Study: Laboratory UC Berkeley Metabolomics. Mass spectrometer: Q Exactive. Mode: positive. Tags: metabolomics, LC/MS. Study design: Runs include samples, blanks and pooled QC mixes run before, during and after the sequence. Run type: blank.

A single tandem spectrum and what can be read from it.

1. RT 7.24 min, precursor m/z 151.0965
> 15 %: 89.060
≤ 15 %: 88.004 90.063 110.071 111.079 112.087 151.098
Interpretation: Ion formula C6H15O4+; adduct and structure open. Class: Organooxygen compounds. May be an in-source fragment. Confidence 1.00.
